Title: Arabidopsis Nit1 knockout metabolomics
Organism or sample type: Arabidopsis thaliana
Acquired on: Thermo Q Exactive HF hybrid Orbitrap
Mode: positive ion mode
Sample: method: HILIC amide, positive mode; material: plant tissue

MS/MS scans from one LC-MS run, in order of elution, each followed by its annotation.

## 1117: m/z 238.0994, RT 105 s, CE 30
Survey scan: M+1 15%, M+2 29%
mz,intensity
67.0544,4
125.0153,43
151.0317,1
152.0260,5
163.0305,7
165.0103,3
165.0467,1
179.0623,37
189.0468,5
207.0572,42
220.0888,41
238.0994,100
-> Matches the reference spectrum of Ketamine. Formula C13H16ClNO, ion [M+H]+, structure C1CCCC(NC)(c2ccccc2Cl)C1=O. No standard was run, so an isomer is possible. (Benzenoids / Benzene and substituted derivatives).
Peak formulas, by exact mass: 67.0544: C5H7+; 125.0153: C7H6Cl+ chlorobenzyl; 151.0317: C9H8Cl+ (C4H9NO lost); 152.0260: C8H7ClN+ (C5H10O lost); 163.0305: C10H8Cl+ (C3H9NO lost); 165.0103: C9H6ClO+ (C4H11N lost); 165.0467: C10H10Cl+ (C3H7NO lost); 179.0623: C11H12Cl+ (C2H5NO lost); 189.0468: C12H10Cl+ (CH7NO lost); 207.0572: C12H12ClO+ (CH5N lost); 220.0888: C13H15ClN+ (H2O lost); 238.0994: C13H17ClNO+ precursor

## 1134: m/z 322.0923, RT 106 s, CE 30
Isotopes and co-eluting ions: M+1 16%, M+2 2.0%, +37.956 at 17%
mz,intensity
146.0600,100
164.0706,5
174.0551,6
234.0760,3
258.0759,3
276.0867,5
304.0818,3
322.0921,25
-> Composition C15H16NO7+; not identified further.
Structure candidates, most likely first: O=C1OC2C(O)COC2(O)C1(O)Cc1c[nH]c2cccc(O)c12 as [M+H]+ (in silico), p=8%; O=C(OC1=C(CO)N=C2C=CC=CC21)C1OC(O)(CO)C(O)C1O as [M+H-H2O]+, p=3%; other, p=89%
Peak formulas, by exact mass: 146.0600: C9H8NO+; 164.0706: C9H10NO2+; 174.0551: C10H8NO2+; 276.0867: C14H14NO5+ (CH2O2 lost); 322.0921: C15H16NO7+ precursor

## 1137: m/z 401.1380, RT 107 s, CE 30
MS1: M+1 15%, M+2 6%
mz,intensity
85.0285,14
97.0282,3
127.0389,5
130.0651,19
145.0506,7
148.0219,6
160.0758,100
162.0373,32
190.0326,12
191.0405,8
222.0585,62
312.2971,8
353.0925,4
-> C17H25N2O7S+; most likely C17H21NO7S as [M+NH4]+. No structure assigned.
Structure candidates for C17H21NO7S [M+NH4]+, most likely first: COn1cc(CC(=O)SC2OC(CO)C(O)C(O)C2O)c2ccccc21 (in silico), p=16%; other, p=84%
Peak formulas, by exact mass: 85.0285: C4H5O2+; 127.0389: C6H7O3+; 130.0651: C9H8N+; 145.0506: C6H9O4+; 148.0219: C8H6NS+; 160.0758: C10H10NO+; 162.0373: C9H8NS+; 190.0326: C10H8NOS+; 222.0585: C11H12NO2S+

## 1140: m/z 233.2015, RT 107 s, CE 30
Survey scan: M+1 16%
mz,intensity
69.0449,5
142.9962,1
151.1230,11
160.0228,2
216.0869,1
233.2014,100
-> Composition C15H25N2+; not identified further.
Peak formulas, by exact mass: 69.0449: C3H5N2+; 151.1230: C9H15N2+ (C6H10 lost); 233.2014: C15H25N2+ precursor

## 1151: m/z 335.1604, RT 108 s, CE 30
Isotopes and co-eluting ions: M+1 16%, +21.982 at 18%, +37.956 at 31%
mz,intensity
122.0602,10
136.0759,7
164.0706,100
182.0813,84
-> Composition C17H23N2O5+; not identified further.
Structure candidates for C17H22N2O5 [M+H]+, most likely first: CC(=O)c1c(C)[nH]c(C(=O)N2CC3COCCC3(C(=O)O)C2)c1C, p=34%; other, p=66%
Peak formulas, by exact mass: 122.0602: C7H8NO+; 136.0759: C8H10NO+; 164.0706: C9H10NO2+; 182.0813: C9H12NO3+

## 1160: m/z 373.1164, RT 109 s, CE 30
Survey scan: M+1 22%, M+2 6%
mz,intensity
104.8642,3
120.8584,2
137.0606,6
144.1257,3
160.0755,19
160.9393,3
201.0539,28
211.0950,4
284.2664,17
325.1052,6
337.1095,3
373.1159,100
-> Composition C17H22KN2O5+; not identified further. This ion alone may not settle the call.
Peak formulas, by exact mass: 137.0606: C8H9O2+; 160.0755: C10H10NO+; 201.0539: C12H9O3+; 373.1159: C17H22KN2O5+ precursor

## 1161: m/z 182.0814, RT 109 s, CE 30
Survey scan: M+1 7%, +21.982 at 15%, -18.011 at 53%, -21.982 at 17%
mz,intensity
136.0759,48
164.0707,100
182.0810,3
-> C9H12NO3+; most likely C9H11NO3 as [M+H]+. No structure assigned.
Peak formulas, by exact mass: 136.0759: C8H10NO+ (CH2O2 lost); 164.0707: C9H10NO2+ (H2O lost); 182.0810: C9H12NO3+ precursor

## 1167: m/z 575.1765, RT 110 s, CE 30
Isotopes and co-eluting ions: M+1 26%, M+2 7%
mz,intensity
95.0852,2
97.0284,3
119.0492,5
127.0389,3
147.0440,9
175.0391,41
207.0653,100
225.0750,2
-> Composition C28H31O13+; not identified further.
Peak formulas, by exact mass: 119.0492: C8H7O+; 147.0440: C9H7O2+; 175.0391: C10H7O3+; 207.0653: C11H11O4+
